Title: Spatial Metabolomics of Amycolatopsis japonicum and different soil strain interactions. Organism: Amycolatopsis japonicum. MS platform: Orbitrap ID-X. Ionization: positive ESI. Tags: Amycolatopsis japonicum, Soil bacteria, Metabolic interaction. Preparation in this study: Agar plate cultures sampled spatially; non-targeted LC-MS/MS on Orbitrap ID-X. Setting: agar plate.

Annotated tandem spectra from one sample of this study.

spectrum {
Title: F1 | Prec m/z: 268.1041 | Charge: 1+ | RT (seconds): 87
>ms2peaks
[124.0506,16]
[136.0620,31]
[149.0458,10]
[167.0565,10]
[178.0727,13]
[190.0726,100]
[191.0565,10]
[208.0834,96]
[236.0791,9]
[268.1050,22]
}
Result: Ion C10H14N5O4+, likely [M+H]+ of C10H13N5O4; structure open.
Fragment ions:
- 124.0506: C5H6N3O+
- 136.0620: C5H6N5+
- 149.0458: C6H5N4O+
- 167.0565: C6H7N4O2+
- 178.0727: C7H8N5O+ (C3H6O3 lost)
- 190.0726: C8H8N5O+ (C2H6O3 lost)
- 191.0565: C8H7N4O2+ (C2H7NO2 lost)
- 208.0834: C8H10N5O2+ (C2H4O2 lost)
- 268.1050: C10H14N5O4+ (precursor)

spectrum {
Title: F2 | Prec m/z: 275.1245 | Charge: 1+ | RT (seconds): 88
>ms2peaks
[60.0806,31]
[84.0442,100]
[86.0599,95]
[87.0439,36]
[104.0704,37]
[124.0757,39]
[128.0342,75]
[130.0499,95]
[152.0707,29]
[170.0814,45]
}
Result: Ion C11H19N2O6+, likely [M+H]+ of C11H18N2O6; structure open. Class: Carboxylic acids and derivatives.
Fragment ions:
- 60.0806: C3H10N+
- 84.0442: C4H6NO+
- 86.0599: C4H8NO+
- 87.0439: C4H7O2+
- 104.0704: C4H10NO2+
- 124.0757: C7H10NO+
- 128.0342: C5H6NO3+
- 130.0499: C5H8NO3+
- 152.0707: C8H10NO2+
- 170.0814: C8H12NO3+

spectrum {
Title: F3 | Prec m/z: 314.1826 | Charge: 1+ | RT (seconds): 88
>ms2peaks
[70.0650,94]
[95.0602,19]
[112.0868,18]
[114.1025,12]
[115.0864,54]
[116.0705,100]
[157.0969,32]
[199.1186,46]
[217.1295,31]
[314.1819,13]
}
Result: Ion C13H24N5O4+, likely [M+H]+ of C13H23N5O4; structure open. Class: Polypeptides.
Fragment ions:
- 70.0650: C4H8N+
- 95.0602: C5H7N2+
- 112.0868: C5H10N3+
- 114.1025: C5H12N3+
- 115.0864: C5H11N2O+
- 116.0705: C5H10NO2+
- 157.0969: C7H13N2O2+
- 199.1186: C8H15N4O2+
- 217.1295: C8H17N4O3+ (C5H7NO lost)
- 314.1819: C13H24N5O4+ (precursor)
Possible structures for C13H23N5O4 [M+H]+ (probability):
- 21% CC(=O)NC(CCCNC(=N)N)C(=O)N1CCCC1C(=O)O (in silico)
- 79% not listed

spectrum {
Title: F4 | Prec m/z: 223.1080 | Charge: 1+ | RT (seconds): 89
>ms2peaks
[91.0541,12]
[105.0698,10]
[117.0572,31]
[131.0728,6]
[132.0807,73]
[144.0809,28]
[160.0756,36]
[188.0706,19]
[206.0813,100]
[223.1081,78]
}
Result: The ion is C11H15N2O3+. Class: Indoles and derivatives.
Fragment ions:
- 91.0541: C7H7+
- 105.0698: C8H9+
- 117.0572: C8H7N+•
- 132.0807: C9H10N+ (C2H5NO3 lost)
- 144.0809: C10H10N+ (CH5NO3 lost)
- 160.0756: C10H10NO+ (CH5NO2 lost)
- 188.0706: C11H10NO2+ (H2O + NH3 lost)
- 206.0813: C11H12NO3+ (NH3 lost)
- 223.1081: C11H15N2O3+ (precursor)

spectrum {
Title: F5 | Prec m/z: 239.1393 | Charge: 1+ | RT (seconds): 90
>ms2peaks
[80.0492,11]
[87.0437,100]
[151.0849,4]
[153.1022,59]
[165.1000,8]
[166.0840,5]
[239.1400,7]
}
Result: The ion is C12H19N2O3+.
Fragment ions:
- 80.0492: C5H6N+
- 87.0437: C4H7O2+
- 153.1022: C8H13N2O+ (C4H6O2 lost)
- 239.1400: C12H19N2O3+ (precursor)

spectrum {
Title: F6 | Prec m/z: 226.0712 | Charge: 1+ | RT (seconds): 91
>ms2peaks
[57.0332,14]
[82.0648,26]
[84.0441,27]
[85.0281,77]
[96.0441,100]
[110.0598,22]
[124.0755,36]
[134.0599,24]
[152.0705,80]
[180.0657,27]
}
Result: The ion is C10H12NO5+.
Fragment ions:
- 57.0332: C3H5O+
- 82.0648: C5H8N+
- 84.0441: C4H6NO+
- 85.0281: C4H5O2+
- 96.0441: C5H6NO+
- 110.0598: C6H8NO+
- 124.0755: C7H10NO+
- 134.0599: C8H8NO+ (C2H4O4 lost)
- 152.0705: C8H10NO2+ (C2H2O3 lost)
- 180.0657: C9H10NO3+ (CH2O2 lost)

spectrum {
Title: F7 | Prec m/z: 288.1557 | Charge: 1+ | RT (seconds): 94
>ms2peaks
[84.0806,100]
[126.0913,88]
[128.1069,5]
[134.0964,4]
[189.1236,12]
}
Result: Ion C12H22N3O5+, likely [M+H]+ of C12H21N3O5; structure open. Class: Carboxylic acids and derivatives.
Fragment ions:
- 84.0806: C5H10N+
- 126.0913: C7H12NO+
- 128.1069: C7H14NO+
- 134.0964: C9H12N+
- 189.1236: C8H17N2O3+ (C4H5NO2 lost)
Possible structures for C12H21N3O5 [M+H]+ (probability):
- 18% CC(=O)NCCCCC(NC(=O)CNC(C)=O)C(=O)O (in silico)
- 82% not listed

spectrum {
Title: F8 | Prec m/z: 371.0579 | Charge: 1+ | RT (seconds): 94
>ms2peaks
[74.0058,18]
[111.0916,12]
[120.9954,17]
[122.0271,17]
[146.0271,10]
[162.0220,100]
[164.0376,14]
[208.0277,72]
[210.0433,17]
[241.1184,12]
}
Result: Level 3: related to the [M+H]+ ion of N,N'-Diacetyl-L-cystine, CC(=O)NC(CSSCC(NC(C)=O)C(=O)O)C(=O)O, with +CH2O2 (+46.0055 Da). That gives C11H18N2O8S2 ([M+H]+). The scaffold is a hypothesis.
Fragment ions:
- 74.0058: C2H4NS+
- 120.9954: C3H5O3S+
- 122.0271: C3H8NO2S+
- 146.0271: C5H8NO2S+
- 162.0220: C5H8NO3S+
- 164.0376: C5H10NO3S+
- 208.0277: C6H10NO5S+
- 210.0433: C6H12NO5S+
